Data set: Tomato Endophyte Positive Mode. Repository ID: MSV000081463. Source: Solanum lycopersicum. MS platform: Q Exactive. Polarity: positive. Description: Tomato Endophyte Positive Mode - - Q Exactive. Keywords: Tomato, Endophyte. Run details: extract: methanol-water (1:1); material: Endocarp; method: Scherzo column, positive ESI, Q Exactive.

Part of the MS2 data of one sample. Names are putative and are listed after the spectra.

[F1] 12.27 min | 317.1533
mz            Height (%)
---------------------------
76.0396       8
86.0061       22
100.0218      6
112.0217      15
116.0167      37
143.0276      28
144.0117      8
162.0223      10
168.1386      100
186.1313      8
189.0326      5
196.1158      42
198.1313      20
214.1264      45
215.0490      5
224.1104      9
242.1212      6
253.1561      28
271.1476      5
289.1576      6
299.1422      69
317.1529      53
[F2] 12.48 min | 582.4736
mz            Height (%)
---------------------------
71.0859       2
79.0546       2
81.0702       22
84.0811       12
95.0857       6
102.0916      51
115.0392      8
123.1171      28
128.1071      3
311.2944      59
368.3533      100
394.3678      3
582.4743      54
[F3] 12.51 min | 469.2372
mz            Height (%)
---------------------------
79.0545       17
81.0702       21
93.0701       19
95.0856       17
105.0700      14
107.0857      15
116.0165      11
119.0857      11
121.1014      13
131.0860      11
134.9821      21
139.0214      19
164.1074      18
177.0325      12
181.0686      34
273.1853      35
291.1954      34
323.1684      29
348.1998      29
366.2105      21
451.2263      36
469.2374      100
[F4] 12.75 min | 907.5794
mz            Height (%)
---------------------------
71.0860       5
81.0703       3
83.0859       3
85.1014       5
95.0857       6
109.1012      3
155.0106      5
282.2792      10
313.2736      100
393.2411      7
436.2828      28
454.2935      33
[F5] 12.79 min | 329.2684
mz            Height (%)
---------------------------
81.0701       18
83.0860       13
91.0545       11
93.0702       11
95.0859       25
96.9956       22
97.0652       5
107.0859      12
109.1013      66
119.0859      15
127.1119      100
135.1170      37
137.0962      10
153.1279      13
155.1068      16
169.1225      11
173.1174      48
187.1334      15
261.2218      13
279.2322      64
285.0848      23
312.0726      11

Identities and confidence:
F1 (317.1533): Tentative composition C14H25N2O4S+.
Peaks:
- m/z 76.0396 C2H6NO2+
- m/z 86.0061 C3H4NS+
- m/z 100.0218 C4H6NS+
- m/z 112.0217 C5H6NS+
- m/z 116.0167 C4H6NOS+
- m/z 143.0276 C5H7N2OS+
- m/z 144.0117 C5H6NO2S+
- m/z 162.0223 C5H8NO3S+
- m/z 168.1386 C10H18NO+
- m/z 186.1313 C10H20NS+
- m/z 189.0326 C6H9N2O3S+
- m/z 196.1158 C11H18NS+
- m/z 198.1313 C11H20NS+
- m/z 214.1264 C11H20NOS+
- m/z 215.0490 C8H11N2O3S+
- m/z 224.1104 C12H18NOS+ (C2H7NO3 lost)
- m/z 242.1212 C12H20NO2S+ (C2H5NO2 lost)
- m/z 253.1561 C13H21N2O3+ (CH4OS lost)
- m/z 271.1476 C13H23N2O2S+ (CH2O2 lost)
- m/z 289.1576 C13H25N2O3S+ (CO lost)
- m/z 299.1422 C14H23N2O3S+ (H2O lost)
- m/z 317.1529 precursor
F2 (582.4736): Composition C34H64NO6+; not identified further.
Peaks:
- m/z 81.0702 C6H9+
- m/z 84.0811 C5H10N+
- m/z 95.0857 C7H11+
- m/z 102.0916 C5H12NO+
- m/z 115.0392 C5H7O3+
- m/z 123.1171 C9H15+
- m/z 311.2944 C20H39O2+
- m/z 368.3533 C23H46NO2+
- m/z 582.4743 precursor
F3 (469.2372): Tentative composition C23H37N2O6S+.
Peaks:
- m/z 79.0545 C6H7+
- m/z 81.0702 C6H9+
- m/z 93.0701 C7H9+
- m/z 95.0856 C7H11+
- m/z 105.0700 C8H9+
- m/z 107.0857 C8H11+
- m/z 116.0165 C4H6NOS+
- m/z 119.0857 C9H11+
- m/z 121.1014 C9H13+
- m/z 131.0860 C10H11+
- m/z 139.0214 C7H7OS+
- m/z 164.1074 C10H14NO+
- m/z 177.0325 C5H9N2O3S+
- m/z 181.0686 C10H13OS+
- m/z 273.1853 C18H25O2+
- m/z 291.1954 C18H27O3+
- m/z 323.1684 C18H27O3S+
- m/z 348.1998 C20H30NO2S+
- m/z 366.2105 C20H32NO3S+
- m/z 451.2263 C23H35N2O5S+ (H2O lost)
- m/z 469.2374 precursor
F4 (907.5794): Composition C42H89N2O14P2+; not identified further. Class: Glycerophospholipids.
Peaks:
- m/z 71.0860 C5H11+
- m/z 85.1014 C6H13+
- m/z 95.0857 C7H11+
- m/z 155.0106 C3H8O5P+
- m/z 282.2792 C18H36NO+
- m/z 313.2736 C19H37O3+
- m/z 393.2411 C19H38O6P+
- m/z 436.2828 C21H43NO6P+
- m/z 454.2935 C21H45NO7P+
F5 (329.2684): C19H37O4+; most likely C19H36O4 as [M+H]+. No structure assigned.
Peaks:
- m/z 81.0701 C6H9+
- m/z 83.0860 C6H11+
- m/z 91.0545 C7H7+
- m/z 93.0702 C7H9+
- m/z 95.0859 C7H11+
- m/z 97.0652 C6H9O+
- m/z 107.0859 C8H11+
- m/z 109.1013 C8H13+
- m/z 119.0859 C9H11+
- m/z 127.1119 C8H15O+
- m/z 135.1170 C10H15+
- m/z 137.0962 C9H13O+
- m/z 153.1279 C10H17O+
- m/z 155.1068 C9H15O2+
- m/z 169.1225 C10H17O2+
- m/z 173.1174 C9H17O3+
- m/z 187.1334 C10H19O3+
- m/z 261.2218 C18H29O+ (CH8O3 lost)
- m/z 279.2322 C18H31O2+ (CH6O2 lost)
